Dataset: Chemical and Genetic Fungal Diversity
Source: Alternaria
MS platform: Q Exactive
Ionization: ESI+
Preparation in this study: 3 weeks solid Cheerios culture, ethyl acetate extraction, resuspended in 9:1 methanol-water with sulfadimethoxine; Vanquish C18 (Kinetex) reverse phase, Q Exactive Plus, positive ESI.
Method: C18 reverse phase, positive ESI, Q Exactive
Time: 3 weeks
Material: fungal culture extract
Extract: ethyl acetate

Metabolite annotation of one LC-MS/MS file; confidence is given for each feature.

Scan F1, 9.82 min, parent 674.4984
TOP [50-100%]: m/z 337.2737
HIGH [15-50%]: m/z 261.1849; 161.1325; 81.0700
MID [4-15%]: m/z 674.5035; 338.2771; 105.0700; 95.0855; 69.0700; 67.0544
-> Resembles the [M+NH4]+ spectrum of DG 36:7 (m/z 628.4936); the precursor differs by +CH2O2. Ion C40H68NO7+, neutral C40H64O7. The scaffold is a hypothesis.
Peak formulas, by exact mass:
67.0544 = C5H7+
69.0700 = C5H9+
81.0700 = C6H9+
95.0855 = C7H11+
105.0700 = C8H9+
161.1325 = C12H17+
261.1849 = C17H25O2+
337.2737 = C21H37O3+
674.5035 = C40H68NO7+ (precursor)

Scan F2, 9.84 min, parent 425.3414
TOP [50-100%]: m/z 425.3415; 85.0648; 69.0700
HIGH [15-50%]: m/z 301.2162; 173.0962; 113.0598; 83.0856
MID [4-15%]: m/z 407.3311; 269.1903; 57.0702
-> C29H45O2+; most likely C29H44O2 as [M+H]+. No structure assigned. Likely class: Steroids and steroid derivatives.
Peak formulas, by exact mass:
57.0702 = C4H9+
69.0700 = C5H9+
83.0856 = C6H11+
85.0648 = C5H9O+
113.0598 = C6H9O2+
173.0962 = C12H13O+
269.1903 = C19H25O+
301.2162 = C20H29O2+
407.3311 = C29H43O+
425.3415 = C29H45O2+ (precursor)

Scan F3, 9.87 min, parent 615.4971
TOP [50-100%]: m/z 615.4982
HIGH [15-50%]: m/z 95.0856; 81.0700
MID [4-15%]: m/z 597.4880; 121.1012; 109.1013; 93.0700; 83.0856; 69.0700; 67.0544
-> C39H67O5+; most likely C39H66O5 as [M+H]+. No structure assigned. Likely class: Glycerolipids.
Peak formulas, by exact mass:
67.0544 = C5H7+
69.0700 = C5H9+
81.0700 = C6H9+
83.0856 = C6H11+
93.0700 = C7H9+
95.0856 = C7H11+
109.1013 = C8H13+
121.1012 = C9H13+
597.4880 = C39H65O4+
615.4982 = C39H67O5+ (precursor)

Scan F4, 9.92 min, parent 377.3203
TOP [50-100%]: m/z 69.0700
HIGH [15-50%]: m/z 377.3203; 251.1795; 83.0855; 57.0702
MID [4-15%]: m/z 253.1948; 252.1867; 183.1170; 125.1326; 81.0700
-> Ion formula C28H41+; adduct and structure open. Likely class: Steroids and steroid derivatives.
Peak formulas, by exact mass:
57.0702 = C4H9+
69.0700 = C5H9+
81.0700 = C6H9+
83.0855 = C6H11+
125.1326 = C9H17+
183.1170 = C14H15+
251.1795 = C19H23+
252.1867 = C19H24+•
253.1948 = C19H25+
377.3203 = C28H41+ (precursor)

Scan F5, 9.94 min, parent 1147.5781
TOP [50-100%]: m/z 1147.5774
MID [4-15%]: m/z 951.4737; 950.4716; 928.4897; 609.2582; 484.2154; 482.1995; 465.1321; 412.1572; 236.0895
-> Unassigned.

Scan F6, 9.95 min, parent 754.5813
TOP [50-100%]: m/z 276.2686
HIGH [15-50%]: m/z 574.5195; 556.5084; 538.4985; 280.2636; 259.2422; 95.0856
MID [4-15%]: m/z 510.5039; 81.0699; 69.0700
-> C43H80NO9+; most likely C43H79NO9 as [M+H]+. No structure assigned.
Peak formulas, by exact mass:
69.0700 = C5H9+
81.0699 = C6H9+
95.0856 = C7H11+
259.2422 = C19H31+
276.2686 = C19H34N+
280.2636 = C18H34NO+
510.5039 = C36H64N+
556.5084 = C37H66NO2+
574.5195 = C37H68NO3+

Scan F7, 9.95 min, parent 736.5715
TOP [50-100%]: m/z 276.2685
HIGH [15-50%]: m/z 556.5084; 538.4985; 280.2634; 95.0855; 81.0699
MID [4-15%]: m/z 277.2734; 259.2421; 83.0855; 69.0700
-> C43H78NO8+; most likely C43H77NO8 as [M+H]+. No structure assigned.
Peak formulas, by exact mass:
69.0700 = C5H9+
81.0699 = C6H9+
83.0855 = C6H11+
95.0855 = C7H11+
259.2421 = C19H31+
276.2685 = C19H34N+
280.2634 = C18H34NO+
538.4985 = C37H64NO+
556.5084 = C37H66NO2+

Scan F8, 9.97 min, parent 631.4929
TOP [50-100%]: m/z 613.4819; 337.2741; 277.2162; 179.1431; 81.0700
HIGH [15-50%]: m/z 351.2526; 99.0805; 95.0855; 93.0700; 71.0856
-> C39H67O6+; most likely C39H66O6 as [M+H]+. No structure assigned. Likely class: Glycerolipids.
Peak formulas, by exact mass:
71.0856 = C5H11+
81.0700 = C6H9+
93.0700 = C7H9+
95.0855 = C7H11+
99.0805 = C6H11O+
179.1431 = C12H19O+
277.2162 = C18H29O2+
337.2741 = C21H37O3+
351.2526 = C21H35O4+
613.4819 = C39H65O5+

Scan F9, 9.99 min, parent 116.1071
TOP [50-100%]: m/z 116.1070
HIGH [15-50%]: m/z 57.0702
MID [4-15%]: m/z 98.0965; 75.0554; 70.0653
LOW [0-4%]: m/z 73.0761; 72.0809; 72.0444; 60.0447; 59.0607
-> Ion formula C6H14NO+; adduct and structure open.
Peak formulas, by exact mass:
57.0702 = C4H9+
60.0447 = C2H6NO+
70.0653 = C4H8N+
72.0444 = C3H6NO+
72.0809 = C4H10N+
98.0965 = C6H12N+
116.1070 = C6H14NO+ (precursor)

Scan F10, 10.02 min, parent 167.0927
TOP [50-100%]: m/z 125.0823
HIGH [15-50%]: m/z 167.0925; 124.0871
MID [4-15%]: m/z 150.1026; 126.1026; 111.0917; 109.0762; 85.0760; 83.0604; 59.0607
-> C7H11N4O+; most likely C7H10N4O as [M+H]+. No structure assigned.
Peak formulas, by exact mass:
59.0607 = C2H7N2+
83.0604 = C4H7N2+
85.0760 = C4H9N2+
109.0762 = C6H9N2+
111.0917 = C6H11N2+
124.0871 = C6H10N3+
125.0823 = C5H9N4+
167.0925 = C7H11N4O+ (precursor)
Structure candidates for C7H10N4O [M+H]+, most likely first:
CC(=O)Nc1nc(C)nc(C)n1 (in silico), p=6%
CC(=O)Nc1nnc(C)c(C)n1 (in silico), p=5%
N-[6-(methylamino)pyrimidin-4-yl]acetamide, CNc1cc(NC(C)=O)ncn1, p=4%
other, p=85%

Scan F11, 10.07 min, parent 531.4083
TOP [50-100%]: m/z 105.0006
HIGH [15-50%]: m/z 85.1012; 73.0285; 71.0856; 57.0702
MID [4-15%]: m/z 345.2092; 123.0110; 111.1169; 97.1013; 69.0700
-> Level 3: C30H58O5S | [M+H]+ | CCCCCCCCCCCCOC(=O)CCSCCC(=O)OCCCCCCC(O)CCCCC or isomer Chain, branch and double-bond positions are not determined.
Peak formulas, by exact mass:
71.0856 = C5H11+
73.0285 = C3H5O2+
85.1012 = C6H13+
97.1013 = C7H13+
105.0006 = C3H5O2S+
111.1169 = C8H15+
123.0110 = C3H7O3S+
345.2092 = C18H33O4S+

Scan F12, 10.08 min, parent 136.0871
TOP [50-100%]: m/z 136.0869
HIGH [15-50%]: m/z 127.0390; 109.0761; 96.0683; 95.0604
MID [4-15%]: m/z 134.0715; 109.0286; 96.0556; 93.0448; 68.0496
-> Ion formula C7H10N3+; adduct and structure open.
Peak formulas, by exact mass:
68.0496 = C4H6N+
93.0448 = C5H5N2+
95.0604 = C5H7N2+
96.0556 = C4H6N3+
109.0761 = C6H9N2+
136.0869 = C7H10N3+ (precursor)
